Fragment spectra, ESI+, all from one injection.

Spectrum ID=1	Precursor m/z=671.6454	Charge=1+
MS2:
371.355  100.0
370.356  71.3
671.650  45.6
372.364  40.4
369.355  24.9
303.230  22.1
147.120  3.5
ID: Precursor ion composition C44H83N2O2+; no structure assigned. RT = 660 s.
Peak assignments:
  303.230 = C20H31O2+
  369.355 = C27H45+
  372.364 = C26H46N+
  671.650 = C44H83N2O2+ precursor

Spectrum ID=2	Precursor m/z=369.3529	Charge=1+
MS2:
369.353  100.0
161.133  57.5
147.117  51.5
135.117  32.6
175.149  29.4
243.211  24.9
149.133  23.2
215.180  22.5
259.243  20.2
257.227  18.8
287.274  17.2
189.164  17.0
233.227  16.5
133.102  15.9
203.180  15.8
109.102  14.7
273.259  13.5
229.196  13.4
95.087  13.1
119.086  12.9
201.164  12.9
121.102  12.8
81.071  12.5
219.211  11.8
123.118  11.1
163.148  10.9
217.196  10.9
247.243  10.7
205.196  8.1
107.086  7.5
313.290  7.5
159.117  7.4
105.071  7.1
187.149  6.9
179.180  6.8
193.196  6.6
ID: Ion formula C27H45+; adduct and structure open. Class: Steroids and steroid derivatives. Confidence 1.00. RT = 659 s.
Peak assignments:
  95.087 = C7H11+
  105.071 = C8H9+
  107.086 = C8H11+
  109.102 = C8H13+
  119.086 = C9H11+
  121.102 = C9H13+
  123.118 = C9H15+
  133.102 = C10H13+
  135.117 = C10H15+
  147.117 = C11H15+
  149.133 = C11H17+
  159.117 = C12H15+
  161.133 = C12H17+
  163.148 = C12H19+
  175.149 = C13H19+ loss of C14H26
  179.180 = C13H23+ loss of C14H22
  187.149 = C14H19+ loss of C13H26
  189.164 = C14H21+ loss of C13H24
  193.196 = C14H25+ loss of C13H20
  201.164 = C15H21+ loss of C12H24
  203.180 = C15H23+ loss of C12H22
  205.196 = C15H25+ loss of C12H20
  215.180 = C16H23+ loss of C11H22
  217.196 = C16H25+ loss of C11H20
  219.211 = C16H27+ loss of C11H18
  229.196 = C17H25+ loss of C10H20
  233.227 = C17H29+ loss of C10H16
  243.211 = C18H27+ loss of C9H18
  247.243 = C18H31+ loss of C9H14
  257.227 = C19H29+ loss of C8H16
  259.243 = C19H31+ loss of C8H14
  273.259 = C20H33+ loss of C7H12
  287.274 = C21H35+ loss of C6H10
  313.290 = C23H37+ loss of C4H8
  369.353 = C27H45+ precursor

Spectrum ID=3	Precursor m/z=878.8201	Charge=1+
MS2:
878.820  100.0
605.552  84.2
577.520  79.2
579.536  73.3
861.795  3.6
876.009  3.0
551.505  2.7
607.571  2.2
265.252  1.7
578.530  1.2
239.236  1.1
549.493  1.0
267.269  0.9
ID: Lipid: TG 52:1 (C55H104O6, [M+NH4]+). RT = 651 s.
Peak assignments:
  577.520 = C37H69O4+
  579.536 = C37H71O4+
  605.552 = C39H73O4+
  861.795 = C55H105O6+ loss of NH3
  878.820 = C55H108NO6+ precursor

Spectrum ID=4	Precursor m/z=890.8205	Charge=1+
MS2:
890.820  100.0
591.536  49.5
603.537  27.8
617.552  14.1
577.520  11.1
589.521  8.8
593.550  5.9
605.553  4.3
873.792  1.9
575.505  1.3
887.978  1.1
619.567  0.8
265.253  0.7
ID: Lipid: TG 53:2 (C56H104O6, [M+NH4]+). RT = 646 s.
Peak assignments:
  577.520 = C37H69O4+
  589.521 = C38H69O4+
  591.536 = C38H71O4+
  593.550 = C38H73O4+
  603.537 = C39H71O4+
  605.553 = C39H73O4+
  617.552 = C40H73O4+
  890.820 = C56H108NO6+ precursor

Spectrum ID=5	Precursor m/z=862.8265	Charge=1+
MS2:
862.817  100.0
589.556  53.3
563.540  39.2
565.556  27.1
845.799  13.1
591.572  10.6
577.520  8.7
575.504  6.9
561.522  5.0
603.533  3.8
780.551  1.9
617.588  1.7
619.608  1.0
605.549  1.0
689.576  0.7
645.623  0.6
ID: Tentative: TG O-52:2 (C55H104O5, [M+NH4]+). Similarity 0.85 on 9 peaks. RT = 663 s.
Peak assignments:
  561.522 = C37H69O3+
  565.556 = C37H73O3+
  589.556 = C39H73O3+
  845.799 = C55H105O5+ loss of NH3
  862.817 = C55H108NO5+ precursor

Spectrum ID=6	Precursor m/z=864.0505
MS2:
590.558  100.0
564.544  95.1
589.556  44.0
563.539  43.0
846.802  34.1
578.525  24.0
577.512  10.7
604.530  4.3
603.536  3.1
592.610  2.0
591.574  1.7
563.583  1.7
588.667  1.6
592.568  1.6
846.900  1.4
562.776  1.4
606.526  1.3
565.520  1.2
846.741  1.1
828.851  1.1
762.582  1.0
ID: No confident match or formula. RT = 656 s

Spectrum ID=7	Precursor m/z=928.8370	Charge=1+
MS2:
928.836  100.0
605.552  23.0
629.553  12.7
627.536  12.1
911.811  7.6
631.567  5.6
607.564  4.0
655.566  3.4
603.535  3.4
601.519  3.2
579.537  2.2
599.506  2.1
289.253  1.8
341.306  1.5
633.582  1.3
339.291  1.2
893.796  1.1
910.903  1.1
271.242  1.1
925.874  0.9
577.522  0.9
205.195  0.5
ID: [M+NH4]+ of TG 56:4, C59H106O6 (rule-based lipid annotation). RT = 647 s.
Peak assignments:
  271.242 = C20H31+
  289.253 = C20H33O+
  339.291 = C21H39O3+
  341.306 = C21H41O3+
  599.506 = C39H67O4+
  601.519 = C39H69O4+
  603.535 = C39H71O4+
  605.552 = C39H73O4+
  607.564 = C39H75O4+
  627.536 = C41H71O4+
  629.553 = C41H73O4+
  631.567 = C41H75O4+
  633.582 = C41H77O4+
  655.566 = C43H75O4+
  893.796 = C59H105O5+ loss of H2O + NH3
  911.811 = C59H107O6+ loss of NH3
  928.836 = C59H110NO6+ precursor

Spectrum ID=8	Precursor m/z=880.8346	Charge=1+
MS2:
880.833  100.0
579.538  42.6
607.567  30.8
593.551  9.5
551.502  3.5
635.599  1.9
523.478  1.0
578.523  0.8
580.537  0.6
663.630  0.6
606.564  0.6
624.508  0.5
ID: Lipid: TG 52:0 (C55H106O6, [M+NH4]+). Sum composition; the individual chains are not resolved. RT = 664 s.
Peak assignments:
  551.502 = C35H67O4+
  579.538 = C37H71O4+
  593.551 = C38H73O4+
  607.567 = C39H75O4+
  635.599 = C41H79O4+
  880.833 = C55H110NO6+ precursor

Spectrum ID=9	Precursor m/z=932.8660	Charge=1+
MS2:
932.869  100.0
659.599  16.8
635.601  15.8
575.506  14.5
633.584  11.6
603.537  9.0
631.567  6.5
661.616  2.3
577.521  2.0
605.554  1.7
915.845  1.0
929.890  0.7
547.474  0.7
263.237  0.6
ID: [M+NH4]+ of TG 56:2, C59H110O6 (rule-based lipid annotation). RT = 667 s.
Peak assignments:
  547.474 = C35H63O4+
  575.506 = C37H67O4+
  577.521 = C37H69O4+
  603.537 = C39H71O4+
  605.554 = C39H73O4+
  631.567 = C41H75O4+
  633.584 = C41H77O4+
  635.601 = C41H79O4+
  659.599 = C43H79O4+
  661.616 = C43H81O4+
  915.845 = C59H111O6+ loss of NH3
  932.869 = C59H114NO6+ precursor

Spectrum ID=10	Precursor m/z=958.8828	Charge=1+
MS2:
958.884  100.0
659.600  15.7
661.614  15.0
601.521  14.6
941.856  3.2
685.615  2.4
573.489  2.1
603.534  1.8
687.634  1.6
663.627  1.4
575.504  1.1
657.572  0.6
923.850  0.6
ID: Level 3: TG 58:3 | C61H112O6 | [M+NH4]+. RT = 670 s.
Peak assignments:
  573.489 = C37H65O4+
  575.504 = C37H67O4+
  601.521 = C39H69O4+
  603.534 = C39H71O4+
  659.600 = C43H79O4+
  661.614 = C43H81O4+
  663.627 = C43H83O4+
  685.615 = C45H81O4+
  687.634 = C45H83O4+
  941.856 = C61H113O6+ loss of NH3
  958.884 = C61H116NO6+ precursor

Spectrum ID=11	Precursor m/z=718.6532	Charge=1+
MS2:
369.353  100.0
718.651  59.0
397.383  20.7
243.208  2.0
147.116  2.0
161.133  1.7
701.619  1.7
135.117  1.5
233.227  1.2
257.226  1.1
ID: Lipid: CE 22:4 (C49H80O2, [M+NH4]+). RT = 651 s.
Peak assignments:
  369.353 = C27H45+
  397.383 = C29H49+
  718.651 = C49H84NO2+ precursor

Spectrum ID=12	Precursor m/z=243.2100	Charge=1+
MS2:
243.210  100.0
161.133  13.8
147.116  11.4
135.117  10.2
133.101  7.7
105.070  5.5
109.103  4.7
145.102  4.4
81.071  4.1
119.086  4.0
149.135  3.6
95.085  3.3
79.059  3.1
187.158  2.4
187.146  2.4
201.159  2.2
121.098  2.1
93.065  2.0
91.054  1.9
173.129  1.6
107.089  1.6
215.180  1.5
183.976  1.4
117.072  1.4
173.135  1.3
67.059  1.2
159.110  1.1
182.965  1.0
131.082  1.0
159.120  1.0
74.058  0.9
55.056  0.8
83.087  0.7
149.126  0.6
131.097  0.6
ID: Ion formula C18H27+; adduct and structure open. Confidence 1.00. RT = 658 s.
Peak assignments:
  81.071 = C6H9+ loss of C12H18
  91.054 = C7H7+ loss of C11H20
  95.085 = C7H11+ loss of C11H16
  105.070 = C8H9+ loss of C10H18
  119.086 = C9H11+ loss of C9H16
  133.101 = C10H13+ loss of C8H14
  135.117 = C10H15+ loss of C8H12
  145.102 = C11H13+ loss of C7H14
  147.116 = C11H15+ loss of C7H12
  161.133 = C12H17+ loss of C6H10
  215.180 = C16H23+ loss of C2H4
  243.210 = C18H27+ precursor

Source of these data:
Organism: Homo sapiens
This injection: time: baseline; clinical group: fatty liver disease (NAFLD); method: positive mode QTOF; material: serum; treatment: subcutaneous leptin
Dataset: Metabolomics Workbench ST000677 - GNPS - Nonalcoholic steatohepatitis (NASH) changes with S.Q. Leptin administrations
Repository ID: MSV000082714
